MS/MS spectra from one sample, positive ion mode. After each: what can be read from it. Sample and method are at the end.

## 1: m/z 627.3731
[109.1013,13] [C8H13+] / [120.0823,9] / [123.1162,12] [C9H15+] / [147.1167,21] [C11H15+] / [149.1335,10] / [161.1356,21] / [163.1445,12] / [165.0860,15] / [305.2232,11] / [381.3013,12] [C23H41O4+] / [397.3438,10] [C28H45O+] / [415.3186,100] [C27H43O3+] / [416.3280,20] [C27H44O3+•] / [451.2711,11] [C25H39O7+] / [573.3336,13] / [574.3367,11] [C29H50O11+•] / [624.0408,16] / [625.3480,11]
Call: The ion is C33H55O11+. Likely class: Steroids and steroid derivatives. Elutes at 337 s.

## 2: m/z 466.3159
[85.0276,26] [C4H5O2+] / [116.0739,7] / [120.0801,13] [C8H10N+] / [123.0439,100] [C7H7O2+] / [124.0470,7] / [137.0608,13] / [144.1025,10] [C7H14NO2+] / [147.0399,6] / [165.0888,9] / [177.0910,6] [C11H13O2+] / [191.1064,8] [C12H15O2+] / [201.1156,9] / [217.1245,6] / [225.0982,6] / [277.2175,23] [C18H29O2+] / [305.2108,36] [C19H29O3+] / [306.2105,9] / [466.3176,21] [precursor]
Call: The ion is C26H44NO6+. Elutes at 315 s.

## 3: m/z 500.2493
[141.0155,19] / [151.0751,100] [C9H11O2+] / [152.0766,9] / [163.0713,7] / [175.0714,13] / [176.0769,10] / [177.0899,13] [C11H13O2+] / [189.0899,8] [C12H13O2+] / [191.1068,31] [C12H15O2+] / [192.1115,6] / [218.0889,6] / [247.0922,6] / [261.1833,8] [C17H25O2+] / [271.1704,13] [C18H23O2+] / [289.1804,22] [C18H25O3+] / [290.1806,11] / [291.0854,6] / [372.1943,9]
Call: C24H38NO10+; most likely C24H34O10 as [M+NH4]+. No structure assigned. Elutes at 286 s.

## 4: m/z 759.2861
[147.0419,4] / [163.0592,4] / [177.0540,6] [C10H9O3+] / [240.1377,3] / [255.2247,4] / [297.1239,33] [C17H17N2O3+] / [298.1272,6] / [301.1531,4] [C17H21N2O3+] / [473.1516,6] / [583.1355,3] / [583.2567,100] / [584.2609,41] / [585.2521,12] / [586.2641,3] / [647.3386,3] / [741.2810,12] / [742.2999,6] / [759.2922,33] [precursor]
Call: C39H43N4O12+; most likely C39H42N4O12 as [M+H]+. No structure assigned. Likely class: Tetrapyrroles and derivatives. Elutes at 302 s.

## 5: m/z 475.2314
[120.0852,5] / [129.0698,6] [C10H9+] / [133.0996,5] / [143.0845,6] [C11H11+] / [145.1012,45] [C11H13+] / [146.1030,8] / [155.0822,7] / [156.0949,5] / [157.0997,12] / [171.1167,100] [C13H15+] / [172.1208,17] / [183.1176,29] [C14H15+] / [197.1342,5] / [211.1477,5] [C16H19+] / [253.1947,14] [C19H25+] / [254.2014,4] / [299.1995,46] [C20H27O2+] / [300.2053,9]
Call: C26H35O8+; most likely C26H34O8 as [M+H]+. No structure assigned. Elutes at 294 s.

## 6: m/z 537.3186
[85.0290,48] [C4H5O2+] / [126.0217,100] [C2H8NO3S+] / [135.1168,12] [C10H15+] / [144.1025,30] [C7H14NO2+] / [205.1947,21] [C15H25+] / [223.2053,15] [C15H27O+] / [231.1119,20] [C13H15N2O2+] / [251.1973,11] [C11H27N2O4+] / [269.2248,11] [C20H29+] / [287.2233,36] [C19H29NO+•] / [288.2265,11] / [325.2400,12] [C22H31NO+•] / [358.2044,20] [C18H32NO4S+] / [376.2166,17] [C18H34NO5S+] / [411.3185,20] [C23H43N2O4+] / [412.3027,92] [C23H42NO5+] / [413.3071,35] / [537.3206,46] [precursor]
Call: C25H49N2O8S+; most likely C25H48N2O8S as [M+H]+. No structure assigned. Likely class: Fatty Acyls. Elutes at 290 s.
Ranked candidates for C25H48N2O8S [M+H]+: C[N+](C)(C)CC(CC(=O)[O-])OC(=O)CCCCCCCCCCCCCCC(=O)NCCS(=O)(=O)O (in silico) (0.22); something else (0.78)

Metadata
Species: Mus musculus
Acquired on: maXis
Preparation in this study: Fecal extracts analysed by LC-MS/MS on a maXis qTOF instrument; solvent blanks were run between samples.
Material: feces
Method: maXis qTOF, LC-MS/MS
Time: week 1
Treatment: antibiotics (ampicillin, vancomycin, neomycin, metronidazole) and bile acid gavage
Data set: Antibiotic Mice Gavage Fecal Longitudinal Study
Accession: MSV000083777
